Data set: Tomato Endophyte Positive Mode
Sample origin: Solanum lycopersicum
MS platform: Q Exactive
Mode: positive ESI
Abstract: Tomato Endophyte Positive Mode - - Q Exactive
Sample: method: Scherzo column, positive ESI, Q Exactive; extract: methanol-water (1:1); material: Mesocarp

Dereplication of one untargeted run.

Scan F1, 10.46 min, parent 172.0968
70.0291	9	C3H4NO+
84.0810	12	C5H10N+ (loss of C3H4O3)
86.0966	100	C5H12N+ (loss of C3H2O3)
87.0078	12	C3H3O3+ (loss of C5H11N)
98.0237	6	C4H4NO2+ (loss of C4H10O)
98.0600	2
104.0343	43	C3H6NO3+ (loss of C5H8)
105.0182	2
112.0394	37	C5H6NO2+ (loss of C3H8O)
112.0757	16	C6H10NO+ (loss of C2H4O2)
116.0343	24	C4H6NO3+ (loss of C4H8)
125.9608	2
126.0913	6	C7H12NO+ (loss of CH2O2)
130.0865	2
148.9772	5
149.9403	3
154.0863	10	C8H12NO2+ (loss of H2O)
163.1118	3
172.0970	26	C8H14NO3+ (precursor)
What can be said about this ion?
Ion formula C8H14NO3+; adduct and structure open. Possibly formed in the source. Confidence 1.00.

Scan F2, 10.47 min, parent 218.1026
74.0239	3
86.0965	60	C5H12N+
87.0078	6	C3H3O3+
95.0491	4
104.0342	26	C3H6NO3+
112.0393	18	C5H6NO2+
112.0757	5	C6H10NO+
116.0342	26	C4H6NO3+
130.0862	3
132.1019	3
144.0805	2
154.0862	6	C8H12NO2+ (loss of CH2O2 + H2O)
172.0762	4
172.0969	100	C8H14NO3+ (loss of CH2O2)
176.0694	3
190.0846	2
200.0706	2
200.1284	3
What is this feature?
Likely formula C9H15NO5 ([M+H]+, ion C9H16NO5+). Likely class: Carboxylic acids and derivatives. Confidence 0.99.
Chance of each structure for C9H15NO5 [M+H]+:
2-[(2-carboxyacetyl)amino]-4-methylpentanoic acid, CC(C)CC(NC(=O)CC(=O)O)C(=O)O (in silico) 0.20
other 0.80

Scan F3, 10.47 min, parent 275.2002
79.0544	11	C6H7+
81.0700	10	C6H9+
91.0543	20	C7H7+
93.0700	12	C7H9+
95.0856	10	C7H11+
105.0699	28	C8H9+
107.0856	13	C8H11+
109.1011	6	C8H13+
119.0856	21	C9H11+
121.1012	11	C9H13+
131.0855	11	C10H11+
133.1012	25	C10H13+
137.0962	16	C9H13O+
145.1014	11	C11H13+
147.1170	25	C11H15+
149.0964	6	C10H13O+
159.1170	9	C12H15+
161.0964	7	C11H13O+
173.1330	6	C13H17+
179.1069	12	C11H15O2+ (loss of C7H12)
257.1899	11	C18H25O+ (loss of H2O)
275.2002	100	C18H27O2+ (precursor)
What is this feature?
Ion formula C18H27O2+; adduct and structure open. Likely class: Fatty Acyls. Confidence 1.00.

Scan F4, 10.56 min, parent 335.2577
79.0545	35	C6H7+
81.0701	70	C6H9+
83.0856	8	C6H11+
91.0542	16	C7H7+
93.0699	41	C7H9+
95.0855	62	C7H11+
105.0699	14	C8H9+
107.0855	29	C8H11+
109.1012	30	C8H13+
119.0857	17	C9H11+
121.1012	26	C9H13+
123.1168	13	C9H15+
131.0856	12	C10H11+
133.1011	13	C10H13+
135.1167	20	C10H15+
147.1168	9	C11H15+
149.1326	11	C11H17+
159.1172	9	C12H15+
161.1328	8	C12H17+
243.2105	11	C18H27+ (loss of C3H8O3)
261.2213	12	C18H29O+ (loss of C3H6O2)
335.2581	100	C21H35O3+ (precursor)
Which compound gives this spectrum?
Ion formula C21H35O3+; adduct and structure open. Confidence 1.00.

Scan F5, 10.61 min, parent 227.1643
71.0495	100	C4H7O+
79.0545	8	C6H7+
81.0701	31	C6H9+
83.0857	3
85.0650	3
91.0543	5	C7H7+
93.0700	16	C7H9+
95.0856	17	C7H11+
97.0648	4	C6H9O+
105.0699	3
107.0855	6	C8H11+
109.0649	3
111.0804	3
117.0698	6	C9H9+
121.1013	3
123.0804	5	C8H11O+
131.0855	5	C10H11+ (loss of C3H12O3)
133.1012	7	C10H13+ (loss of C3H10O3)
135.1168	14	C10H15+ (loss of C3H8O3)
149.1327	7	C11H17+ (loss of C2H6O3)
159.1170	12	C12H15+ (loss of CH8O3)
177.1275	4	C12H17O+ (loss of CH6O2)
What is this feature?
Ion formula C13H23O3+; adduct and structure open. Confidence 1.00.

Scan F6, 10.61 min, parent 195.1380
79.0545	33	C6H7+
81.0701	100	C6H9+
87.0442	14	C4H7O2+
91.0543	21	C7H7+
93.0699	71	C7H9+
95.0855	52	C7H11+
97.0649	14	C6H9O+ (loss of C6H10O)
107.0856	33	C8H11+ (loss of C4H8O2)
111.0805	15	C7H11O+ (loss of C5H8O)
121.1012	16	C9H13+ (loss of C3H6O2)
131.0856	17	C10H11+ (loss of C2H8O2)
133.1012	22	C10H13+ (loss of C2H6O2)
135.0442	16
135.1168	56	C10H15+ (loss of C2H4O2)
136.0476	29
138.0663	13
149.1326	32	C11H17+ (loss of CH2O2)
159.1170	27	C12H15+ (loss of 2 H2O)
167.0904	16
177.0548	18
177.1274	30	C12H17O+ (loss of H2O)
195.1384	36	C12H19O2+ (precursor)
Which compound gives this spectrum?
Ion formula C12H19O2+; adduct and structure open. Confidence 1.00.

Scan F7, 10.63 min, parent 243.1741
71.0858	100	C5H11+
72.0892	16
79.0543	4	C6H7+
81.0701	5	C6H9+
85.1013	98	C6H13+
86.1045	12
91.0543	19	C7H7+
93.0699	5	C7H9+
95.0856	9	C7H11+
105.0698	6	C8H9+
113.0961	23	C7H13O+
115.0543	4	C9H7+
117.0698	9	C9H9+
119.0859	5	C9H11+
129.0700	7	C10H9+
131.0855	22	C10H11+
145.1010	8	C11H13+ (loss of C6H10O)
159.0804	5	C11H11O+ (loss of C6H12)
161.1323	4
172.0883	5
173.0963	5	C12H13O+ (loss of C5H10)
243.1744	76	C17H23O+ (precursor)
Which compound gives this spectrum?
Ion formula C17H23O+; adduct and structure open. Confidence 0.98.
Chance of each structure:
C=CCC#CC#CCC=CC(=O)CCCCCC as [M+H]+ (in silico) 0.13
Panaxydiol, C=CC(O)C#CC#CC=CC(O)CCCCCCC as [M+H-H2O]+ 0.04
other 0.83

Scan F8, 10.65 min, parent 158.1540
75.9356	1
76.9332	2
84.0445	15
94.9435	1
102.0914	51	C5H12NO+ (loss of C4H8)
112.0757	8
112.1120	2	C7H14N+ (loss of C2H6O)
116.1068	2
117.9595	4
131.0856	1
134.9718	2
135.9701	3
140.0705	1
158.1541	100	C9H20NO+ (precursor)
What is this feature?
Likely formula C9H19NO ([M+H]+, ion C9H20NO+). Confidence 0.95.

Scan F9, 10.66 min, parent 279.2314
79.0544	11	C6H7+
81.0700	100	C6H9+
83.0857	6	C6H11+
93.0699	13	C7H9+
95.0855	91	C7H11+
107.0855	12	C8H11+
109.1012	32	C8H13+
119.0856	5	C9H11+
121.1012	9	C9H13+
123.1168	18	C9H15+
131.0855	7	C10H11+
133.1011	5	C10H13+
135.1167	7	C10H15+
137.1325	13	C10H17+
147.1167	5	C11H15+
149.1325	6	C11H17+
159.1168	5
173.1325	9
209.1534	5	C13H21O2+ (loss of C5H10)
219.0572	98
261.1854	5
279.2313	23	C18H31O2+ (precursor)
Which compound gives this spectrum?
Ion formula C18H31O2+; adduct and structure open. Confidence 1.00.

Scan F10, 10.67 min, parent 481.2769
81.0702	3
95.0853	2
201.0370	11	C6H10NaO6+
203.0526	100	C6H12NaO6+
301.2135	8	C18H30NaO2+
481.2794	30	C24H42NaO8+ (precursor)
Identity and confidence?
Likely formula C24H42O8 ([M+Na]+, ion C24H42NaO8+). Confidence 0.94.

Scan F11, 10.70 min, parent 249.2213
79.0545	15	C6H7+
81.0337	35	C5H5O+
81.0701	36	C6H9+
83.0494	8	C5H7O+
85.1014	10	C6H13+
91.0543	9	C7H7+
93.0700	15	C7H9+
95.0493	18	C6H7O+
95.0856	31	C7H11+
97.0649	11	C6H9O+
97.1013	11	C7H13+
105.0701	12	C8H9+
107.0857	12	C8H11+
109.1013	10	C8H13+
113.0962	9	C7H13O+
119.0857	13	C9H11+
121.1012	7	C9H13+
133.1013	9	C10H13+
161.1326	9	C12H17+ (loss of C5H12O)
179.1432	22	C12H19O+ (loss of C5H10)
231.2108	8	C17H27+ (loss of H2O)
249.2214	100	C17H29O+ (precursor)
Best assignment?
Ion formula C17H29O+; adduct and structure open. Confidence 0.98.

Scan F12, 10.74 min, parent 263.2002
79.0545	7	C6H7+
81.0701	9	C6H9+
85.0648	8	C5H9O+
85.1013	7	C6H13+
91.0543	7	C7H7+
93.0700	8	C7H9+
95.0491	11	C6H7O+
95.0855	12	C7H11+
105.0701	6	C8H9+
107.0492	37	C7H7O+
107.0855	6	C8H11+
109.1012	6	C8H13+
113.0597	38	C6H9O2+
113.0961	7	C7H13O+
119.0857	5	C9H11+
121.0647	6	C8H9O+
121.1012	5	C9H13+
125.0599	4	C7H9O2+
133.1012	5	C10H13+
135.0805	19	C9H11O+
191.1431	100	C13H19O+ (loss of C4H8O)
263.2005	34	C17H27O2+ (precursor)
What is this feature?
Ion formula C17H27O2+; adduct and structure open. Confidence 0.99.

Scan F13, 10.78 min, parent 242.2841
71.0858	15	C5H11+
84.0444	1
85.1013	10	C6H13+
91.0542	1
93.0698	1
95.0492	1
105.0700	1
131.0856	1
145.1009	1
159.1169	1
219.0696	1
224.0917	1
237.0799	1
242.2843	100	C16H36N+ (precursor)
Which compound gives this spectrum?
Ion formula C16H36N+; adduct and structure open. Likely class: Organonitrogen compounds. Confidence 1.00.

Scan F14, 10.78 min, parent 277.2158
71.0859	8	C5H11+
79.0544	33	C6H7+
81.0701	34	C6H9+
91.0542	19	C7H7+
93.0699	51	C7H9+
95.0492	12	C6H7O+
95.0856	26	C7H11+
99.0804	10	C6H11O+
105.0699	16	C8H9+
107.0856	32	C8H11+
109.1012	15	C8H13+
119.0857	14	C9H11+
121.1013	21	C9H13+
133.1012	14	C10H13+
135.1169	23	C10H15+
145.1010	9	C11H13+
147.1169	11	C11H15+
149.1326	15	C11H17+
161.1327	10	C12H17+
163.1119	10	C11H15O+
259.2054	13	C18H27O+ (loss of H2O)
277.2157	100	C18H29O2+ (precursor)
Which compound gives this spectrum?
Ion formula C18H29O2+; adduct and structure open. Confidence 1.00.

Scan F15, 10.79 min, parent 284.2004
91.0543	1	C7H7+
95.0854	1
105.0699	1
117.0577	1
118.0651	1	C8H8N+
130.0652	15	C9H8N+
131.0730	5	C9H9N+•
132.0808	7	C9H10N+
144.0809	3	C10H10N+
145.0650	1
145.0882	1
147.0442	1
156.0811	1
158.0602	25	C10H8NO+
158.0955	1
160.0757	2	C10H10NO+
170.0967	1	C12H12N+
172.0757	8	C11H10NO+
173.0836	5	C11H11NO+•
184.1121	1
186.0911	1	C12H12NO+ (loss of C7H14)
284.2006	100	C19H26NO+ (precursor)
What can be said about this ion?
Ion formula C19H26NO+; adduct and structure open. Confidence 0.98.

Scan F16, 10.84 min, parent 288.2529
83.0857	51	C6H11+
93.0698	3
97.0649	3
100.1121	21	C6H14N+
107.0856	4	C8H11+
118.1227	100	C6H16NO+
135.1169	4
144.1021	12	C7H14NO2+
186.0220	2
252.2324	2
270.2425	41	C16H32NO2+ (loss of H2O)
288.2529	29	C16H34NO3+ (precursor)
Annotation?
Likely formula C16H33NO3 ([M+H]+, ion C16H34NO3+). Likely class: Fatty Acyls. Confidence 1.00.

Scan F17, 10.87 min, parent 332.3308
91.0543	69	C7H7+
240.2687	27	C16H34N+ (loss of C7H8)
332.3311	100	C23H42N+ (precursor)
What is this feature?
Benzyl-dimethyl-tetradecylammonium, CCCCCCCCCCCCCC[N+](C)(C)Cc1ccccc1 or a close isomer (C23H42N, [M]+). Likely class: Benzene and substituted derivatives. Confidence 0.97.
Chance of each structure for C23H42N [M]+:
Benzyl-dimethyl-tetradecylammonium, CCCCCCCCCCCCCC[N+](C)(C)Cc1ccccc1 0.97
other 0.03

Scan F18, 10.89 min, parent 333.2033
81.0701	1	C6H9+
91.0542	33	C7H7+
92.0575	6
93.0698	3	C7H9+
95.0856	1
105.0700	1
107.0855	2	C8H11+
109.0654	1
109.1013	1
123.0802	1
133.1015	1
145.1009	1
195.0997	2	C9H16NaO3+
240.2691	9
241.2716	5
261.1096	1
315.1931	1
333.2035	100	C18H30NaO4+ (precursor)
Which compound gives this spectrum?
Likely formula C18H30O4 ([M+Na]+, ion C18H30NaO4+). Confidence 0.95.

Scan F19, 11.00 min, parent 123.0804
70.0128	9
74.9756	1
79.0180	72	C5H3O+ (loss of C3H8)
79.0544	2
80.0496	3
81.0700	12	C6H9+ (loss of C2H2O)
88.0232	43
93.0699	2
95.0491	4	C6H7O+ (loss of C2H4)
95.0856	8	C7H11+ (loss of CO)
96.0442	2
97.0285	2
100.0243	7
105.0699	2
118.0349	3
123.0804	100	C8H11O+ (precursor)
Which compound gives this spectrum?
Likely formula C8H10O ([M+H]+, ion C8H11O+). Confidence 0.99.
Chance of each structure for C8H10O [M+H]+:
4-Ethylphenol, CCc1ccc(O)cc1 0.07
1-Phenylethanol, CC(O)c1ccccc1 0.05
2-Methylbenzyl alcohol, Cc1ccccc1CO 0.04
2,6-Xylenol, Cc1cccc(C)c1O 0.03
other 0.81

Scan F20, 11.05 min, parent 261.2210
79.0544	23	C6H7+
81.0700	31	C6H9+
91.0543	13	C7H7+
93.0699	38	C7H9+
95.0855	26	C7H11+
105.0700	10	C8H9+
107.0855	27	C8H11+
109.1012	13	C8H13+
119.0855	12	C9H11+
121.1012	33	C9H13+
131.0855	11	C10H11+
133.1012	12	C10H13+
135.1168	28	C10H15+
145.1013	14	C11H13+
147.1169	12	C11H15+
149.1326	30	C11H17+
159.1170	10	C12H15+
161.1327	14	C12H17+
163.1482	33	C12H19+ (loss of C6H10O)
173.1326	12	C13H17+ (loss of C5H12O)
243.2107	46	C18H27+ (loss of H2O)
261.2211	100	C18H29O+ (precursor)
What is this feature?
Ion formula C18H29O+; adduct and structure open. Likely class: Fatty Acyls. Confidence 1.00.

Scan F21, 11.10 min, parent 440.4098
71.0857	3	C5H11+
81.0700	6	C6H9+
83.0856	3	C6H11+
84.0809	7	C5H10N+
85.0649	10	C5H9O+
95.0856	3	C7H11+
102.0914	28	C5H12NO+
123.1168	4	C9H15+
128.1071	1
184.1697	2
283.2628	60	C18H35O2+
300.2891	8	C18H38NO2+
340.3212	63	C21H42NO2+
440.4099	100	C27H54NO3+ (precursor)
Annotation?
Likely formula C27H53NO3 ([M+H]+, ion C27H54NO3+). Likely class: Fatty Acyls. Confidence 0.97.
Chance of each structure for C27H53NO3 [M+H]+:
CCCCCCCCCCCCCCCC(=O)OCCN1C(C)(C)CC(O)CC1(C)C (in silico) 0.20
other 0.80

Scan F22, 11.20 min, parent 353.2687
79.0544	32	C6H7+
81.0700	75	C6H9+
93.0699	49	C7H9+
95.0856	65	C7H11+
105.0699	18	C8H9+
107.0856	40	C8H11+
109.1012	38	C8H13+
119.0856	18	C9H11+
121.1012	41	C9H13+
123.1168	21	C9H15+
131.0856	24	C10H11+
135.1169	36	C10H15+
145.1012	20	C11H13+
147.1169	17	C11H15+
149.1326	28	C11H17+
159.1170	18	C12H15+
161.1327	17	C12H17+
163.1483	20	C12H19+
173.1326	21	C13H17+
243.2108	34	C18H27+
261.2211	100	C18H29O+ (loss of C3H8O3)
353.2687	19	C21H37O4+ (precursor)
What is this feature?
Ion formula C21H37O4+; adduct and structure open. Likely class: Fatty Acyls. Confidence 1.00.

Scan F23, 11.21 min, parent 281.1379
71.0494	3
73.0287	3
79.0545	2
81.0337	6	C5H5O+
81.0700	2
83.0493	15	C5H7O+
85.0285	16	C4H5O2+
87.0442	3
91.0390	8	C3H7O3+
91.0542	7	C7H7+
99.0441	5	C5H7O2+
105.0699	6	C8H9+
107.0856	84	C8H11+
109.0648	4	C7H9O+
111.0441	11	C6H7O2+
119.0857	11	C9H11+
129.0546	11	C6H9O3+
135.0805	100	C9H11O+
147.0652	7	C6H11O4+
281.1366	3	C15H21O5+ (precursor)
What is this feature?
Ion formula C15H21O5+; adduct and structure open. Confidence 0.99.
Chance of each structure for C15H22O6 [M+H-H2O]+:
Cc1ccc(C2OC(CO)C(O)C(C(O)CO)O2)cc1C 0.09
Cc1ccc(C2OCC(O)C(C(O)C(O)CO)O2)c(C)c1 0.05
other 0.86

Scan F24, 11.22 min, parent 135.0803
79.0544	7	C6H7+ (loss of C3H4O)
91.0543	21	C7H7+ (loss of C2H4O)
93.0699	3
105.0700	16	C8H9+ (loss of CH2O)
107.0492	3
107.0856	100	C8H11+ (loss of CO)
109.0649	12	C7H9O+ (loss of C2H2)
119.0606	3
135.0805	12	C9H11O+ (precursor)
Annotation?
Ion formula C9H11O+; adduct and structure open. Likely class: Benzene and substituted derivatives. Confidence 1.00.

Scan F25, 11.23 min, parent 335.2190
79.0544	8	C6H7+
81.0701	16	C6H9+
91.0542	5	C7H7+
93.0699	10	C7H9+
95.0856	16	C7H11+
105.0700	3	C8H9+
107.0855	6	C8H11+
109.1013	6	C8H13+
119.0855	4	C9H11+
121.1012	6	C9H13+
123.1166	2	C9H15+
131.0855	3	C10H11+
133.1011	3	C10H13+
135.1169	6	C10H15+
145.1011	3	C11H13+
147.1167	3	C11H15+
149.1325	3	C11H17+
159.1169	2	C12H15+
161.1323	2	C12H17+
243.2103	3	C18H27+ (loss of H5NaO4)
261.2211	4	C18H29O+ (loss of H3NaO3)
335.2190	100	C18H32NaO4+ (precursor)
Which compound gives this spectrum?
Likely formula C18H32O4 ([M+Na]+, ion C18H32NaO4+). Confidence 0.92.
